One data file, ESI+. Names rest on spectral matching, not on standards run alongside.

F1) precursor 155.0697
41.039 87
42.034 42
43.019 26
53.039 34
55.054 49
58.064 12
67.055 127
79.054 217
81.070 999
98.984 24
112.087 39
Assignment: The ion is C8H11O3+. Retention time: 69.3 min.
Fragment ions: 81.070 C6H9+ loss of C2H2O3; 79.054 C6H7+ loss of C2H4O3; 67.055 C5H7+ loss of C3H4O3; 55.054 C4H7+; 41.039 C3H5+

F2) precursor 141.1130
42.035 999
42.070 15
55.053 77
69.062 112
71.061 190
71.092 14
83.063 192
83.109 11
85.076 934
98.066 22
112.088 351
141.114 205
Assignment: Level 3: C6H12N4 | [M+H]+ | Methenamine or isomer | C1N2CN3CN1CN(C2)C3. Retention time: 69.3 min.
Fragment ions: 141.114 C6H13N4+ precursor; 112.088 C5H10N3+ loss of CH3N; 85.076 C4H9N2+ loss of C2H4N2; 71.061 C3H7N2+ loss of C3H6N2; 42.035 C2H4N+ loss of C4H9N3

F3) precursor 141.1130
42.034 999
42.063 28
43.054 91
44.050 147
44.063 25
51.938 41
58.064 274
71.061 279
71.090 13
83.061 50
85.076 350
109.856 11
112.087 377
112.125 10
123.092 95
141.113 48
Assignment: Putatively Methenamine (C6H12N4, [M+H]+): C1N2CN3CN1CN(C2)C3. Retention time: 69.3 min.
Fragment ions: 141.113 C6H13N4+ precursor; 112.087 C5H10N3+ loss of CH3N; 85.076 C4H9N2+ loss of C2H4N2; 83.061 C4H7N2+ loss of C2H6N2; 71.061 C3H7N2+ loss of C3H6N2; 58.064 C3H8N+ loss of C3H5N3; 44.050 C2H6N+ loss of C4H7N3; 42.034 C2H4N+ loss of C4H9N3

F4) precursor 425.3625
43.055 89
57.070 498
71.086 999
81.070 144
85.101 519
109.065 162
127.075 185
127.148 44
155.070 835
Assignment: [M+H]+ of DINCH (C26H48O4); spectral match. CC(C)CCCCCCOC(=O)C1CCCCC1C(=O)OCCCCCCC(C)C Isomers are not excluded. Retention time: 69.4 min.
Fragment ions: 155.070 C8H11O3+; 127.148 C9H19+ (*CCCCCCC(C)C); 127.075 C7H11O2+; 109.065 C7H9O+; 85.101 C6H13+ (*CCCC(C)C); 81.070 C6H9+; 71.086 C5H11+ (*CCC(C)C); 57.070 C4H9+ (*CC(C)C)

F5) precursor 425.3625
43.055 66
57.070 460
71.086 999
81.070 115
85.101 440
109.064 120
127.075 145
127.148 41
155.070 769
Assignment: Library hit: DINCH; C26H48O4; [M+H]+; C(CCCC(C)C)CCOC(=O)C1CCCCC1C(=O)OCCCCCCC(C)C. Retention time: 69.4 min.
Fragment ions: 155.070 C8H11O3+; 127.148 C9H19+ (*CCCCCCC(C)C); 127.075 C7H11O2+; 109.064 C7H9O+; 85.101 C6H13+ (*CCCC(C)C); 81.070 C6H9+; 71.086 C5H11+ (*CCC(C)C); 57.070 C4H9+ (*CC(C)C)

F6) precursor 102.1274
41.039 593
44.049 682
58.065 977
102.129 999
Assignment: Ion C6H16N+, likely [M+H]+ of C6H15N; structure open. Class: Organonitrogen compounds. Retention time: 69.5 min.
Chance of each structure for C6H15N [M+H]+: hexylamine, CCCCCCN: 0.32; Triethylamine, CCN(CC)CC: 0.11; 1,3-Dimethylbutylamine, CC(C)CC(C)N: 0.10; none of these: 0.47
Fragment ions: 102.129 C6H16N+ precursor; 58.065 C3H8N+ loss of C3H8; 44.049 C2H6N+ loss of C4H10; 41.039 C3H5+ loss of C3H11N

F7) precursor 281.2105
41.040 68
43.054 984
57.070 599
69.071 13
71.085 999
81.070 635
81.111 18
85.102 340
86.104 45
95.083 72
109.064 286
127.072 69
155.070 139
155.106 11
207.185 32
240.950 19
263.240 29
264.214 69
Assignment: The ion is C17H29O3+. Retention time: 69.7 min.
Fragment ions: 155.070 C8H11O3+; 109.064 C7H9O+; 85.102 C6H13+; 81.070 C6H9+; 71.085 C5H11+; 57.070 C4H9+; 43.054 C3H7+; 41.040 C3H5+

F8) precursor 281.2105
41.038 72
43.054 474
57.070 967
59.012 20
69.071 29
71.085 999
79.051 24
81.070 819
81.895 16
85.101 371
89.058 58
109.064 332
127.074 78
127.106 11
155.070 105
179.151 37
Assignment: The ion is C17H29O3+. Retention time: 69.8 min.
Fragment ions: 155.070 C8H11O3+; 85.101 C6H13+; 81.070 C6H9+; 71.085 C5H11+; 57.070 C4H9+; 43.054 C3H7+; 41.038 C3H5+

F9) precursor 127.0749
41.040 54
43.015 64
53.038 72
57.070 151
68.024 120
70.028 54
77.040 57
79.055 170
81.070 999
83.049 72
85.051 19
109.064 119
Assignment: The ion is C7H11O2+. Retention time: 69.8 min.
Fragment ions: 109.064 C7H9O+ loss of H2O; 83.049 C5H7O+ loss of C2H4O; 81.070 C6H9+ loss of CH2O2; 79.055 C6H7+ loss of CH4O2; 57.070 C4H9+ loss of C3H2O2; 53.038 C4H5+ loss of C3H6O2

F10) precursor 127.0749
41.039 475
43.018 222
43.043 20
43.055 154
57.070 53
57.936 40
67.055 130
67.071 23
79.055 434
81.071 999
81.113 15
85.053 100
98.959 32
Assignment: The ion is C7H11O2+. Retention time: 69.8 min.
Fragment ions: 81.071 C6H9+ loss of CH2O2; 79.055 C6H7+ loss of CH4O2; 67.055 C5H7+ loss of C2H4O2; 57.070 C4H9+ loss of C3H2O2; 43.055 C3H7+ loss of C4H4O2; 43.018 C2H3O+ loss of C5H8O; 41.039 C3H5+ loss of C4H6O2

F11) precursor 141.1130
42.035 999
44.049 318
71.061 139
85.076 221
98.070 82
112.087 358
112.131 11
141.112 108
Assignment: [M+H]+, C6H12N4, C1N2CN3CN1CN(C2)C3, Methenamine [level 2] Regioisomers cannot be ruled out by MS2. Retention time: 69.9 min.
Fragment ions: 112.087 C5H10N3+ loss of CH3N; 85.076 C4H9N2+ loss of C2H4N2; 71.061 C3H7N2+ loss of C3H6N2; 44.049 C2H6N+ loss of C4H7N3; 42.035 C2H4N+ loss of C4H9N3

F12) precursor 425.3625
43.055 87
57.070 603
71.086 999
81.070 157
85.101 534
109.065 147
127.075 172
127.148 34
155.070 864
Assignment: Neutral formula C26H48O4 ([M+H]+); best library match DINCH, SMILES CC(C)CCCCCCOC(=O)C1CCCCC1C(=O)OCCCCCCC(C)C. Retention time: 69.9 min.
Fragment ions: 155.070 C8H11O3+; 127.148 C9H19+ (*CCCCCCC(C)C); 127.075 C7H11O2+; 109.065 C7H9O+; 85.101 C6H13+ (*CCCC(C)C); 81.070 C6H9+; 71.086 C5H11+ (*CCC(C)C); 57.070 C4H9+ (*CC(C)C)

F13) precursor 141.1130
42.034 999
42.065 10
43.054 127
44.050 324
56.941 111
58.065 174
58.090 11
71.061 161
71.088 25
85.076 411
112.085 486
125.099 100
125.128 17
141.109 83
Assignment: [M+H]+, C6H12N4, N12CN3CN(C1)CN(C3)C2, Methenamine [level 2]. Retention time: 69.9 min.
Fragment ions: 85.076 C4H9N2+ loss of C2H4N2; 71.061 C3H7N2+ loss of C3H6N2; 58.065 C3H8N+ loss of C3H5N3; 44.050 C2H6N+ loss of C4H7N3; 42.034 C2H4N+ loss of C4H9N3

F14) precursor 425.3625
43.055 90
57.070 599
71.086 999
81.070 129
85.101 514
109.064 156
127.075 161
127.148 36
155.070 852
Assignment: Neutral formula C26H48O4 ([M+H]+); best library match DINCH, SMILES CC(C)CCCCCCOC(=O)C1CCCCC1C(=O)OCCCCCCC(C)C. No standard was run, so an isomer is possible. Retention time: 69.9 min.
Fragment ions: 155.070 C8H11O3+; 127.148 C9H19+ (*CCCCCCC(C)C); 127.075 C7H11O2+; 109.064 C7H9O+; 85.101 C6H13+ (*CCCC(C)C); 81.070 C6H9+; 71.086 C5H11+ (*CCC(C)C); 57.070 C4H9+ (*CC(C)C)

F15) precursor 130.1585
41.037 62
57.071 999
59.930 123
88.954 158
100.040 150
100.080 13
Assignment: The ion is C8H20N+. Class: Organonitrogen compounds. Retention time: 70.1 min.
Fragment ions: 57.071 C4H9+ loss of C4H11N

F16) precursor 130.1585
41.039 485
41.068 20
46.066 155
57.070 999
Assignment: The ion is C8H20N+. Retention time: 70.2 min.
Fragment ions: 57.070 C4H9+ loss of C4H11N; 41.039 C3H5+ loss of C5H15N

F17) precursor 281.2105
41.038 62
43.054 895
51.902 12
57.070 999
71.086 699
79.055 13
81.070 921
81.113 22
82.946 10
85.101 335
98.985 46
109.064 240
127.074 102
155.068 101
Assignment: The ion is C17H29O3+. Retention time: 70.3 min.
Fragment ions: 109.064 C7H9O+; 85.101 C6H13+; 81.070 C6H9+; 71.086 C5H11+; 57.070 C4H9+; 43.054 C3H7+; 41.038 C3H5+

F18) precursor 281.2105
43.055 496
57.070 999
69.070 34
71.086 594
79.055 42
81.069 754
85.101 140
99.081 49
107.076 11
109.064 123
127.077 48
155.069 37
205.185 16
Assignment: The ion is C17H29O3+. Retention time: 70.3 min.
Fragment ions: 109.064 C7H9O+; 99.081 C6H11O+; 85.101 C6H13+; 81.069 C6H9+; 79.055 C6H7+; 71.086 C5H11+; 57.070 C4H9+; 43.055 C3H7+

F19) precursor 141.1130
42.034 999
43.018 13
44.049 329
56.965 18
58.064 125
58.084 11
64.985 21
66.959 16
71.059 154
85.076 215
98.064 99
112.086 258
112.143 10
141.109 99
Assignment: C6H12N4, seen as [M+H]+. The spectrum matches Methenamine, C1N2CN3CN1CN(C2)C3 (MSI level 2). (Organoheterocyclic compounds / Triazinanes). Retention time: 70.4 min.
Fragment ions: 112.086 C5H10N3+ loss of CH3N; 85.076 C4H9N2+ loss of C2H4N2; 44.049 C2H6N+ loss of C4H7N3; 42.034 C2H4N+ loss of C4H9N3

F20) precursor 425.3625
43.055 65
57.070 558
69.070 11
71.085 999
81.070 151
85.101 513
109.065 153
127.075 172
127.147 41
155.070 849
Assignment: DINCH, C26H48O4, [M+H]+, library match (level 2). SMILES CC(C)CCCCCCOC(=O)C1CCCCC1C(=O)OCCCCCCC(C)C. Retention time: 70.4 min.
Fragment ions: 155.070 C8H11O3+; 127.147 C9H19+ (*CCCCCCC(C)C); 127.075 C7H11O2+; 109.065 C7H9O+; 85.101 C6H13+ (*CCCC(C)C); 81.070 C6H9+; 71.085 C5H11+ (*CCC(C)C); 57.070 C4H9+ (*CC(C)C)

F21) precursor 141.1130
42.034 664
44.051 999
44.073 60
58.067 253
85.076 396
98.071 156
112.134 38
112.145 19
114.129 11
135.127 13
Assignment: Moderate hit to Methenamine, C1N2CN3CN1CN(C2)C3; C6H12N4 as [M+H]+. The formula is firmer than the structure. Retention time: 70.4 min.
Fragment ions: 98.071 C4H8N3+ loss of C2H5N; 85.076 C4H9N2+ loss of C2H4N2; 44.051 C2H6N+ loss of C4H7N3; 42.034 C2H4N+ loss of C4H9N3

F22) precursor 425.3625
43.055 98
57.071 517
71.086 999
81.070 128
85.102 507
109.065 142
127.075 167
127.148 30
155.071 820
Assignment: [M+H]+ of DINCH (C26H48O4); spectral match. CC(C)CCCCCCOC(=O)C1CCCCC1C(=O)OCCCCCCC(C)C. Retention time: 70.4 min.
Fragment ions: 155.071 C8H11O3+; 127.148 C9H19+ (*CCCCCCC(C)C); 127.075 C7H11O2+; 109.065 C7H9O+; 85.102 C6H13+ (*CCCC(C)C); 81.070 C6H9+; 71.086 C5H11+ (*CCC(C)C); 57.071 C4H9+ (*CC(C)C)

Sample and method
Species: Homo sapiens
Instrument: 6545 Q-TOF LC/MS
This injection: blank or medium control
Data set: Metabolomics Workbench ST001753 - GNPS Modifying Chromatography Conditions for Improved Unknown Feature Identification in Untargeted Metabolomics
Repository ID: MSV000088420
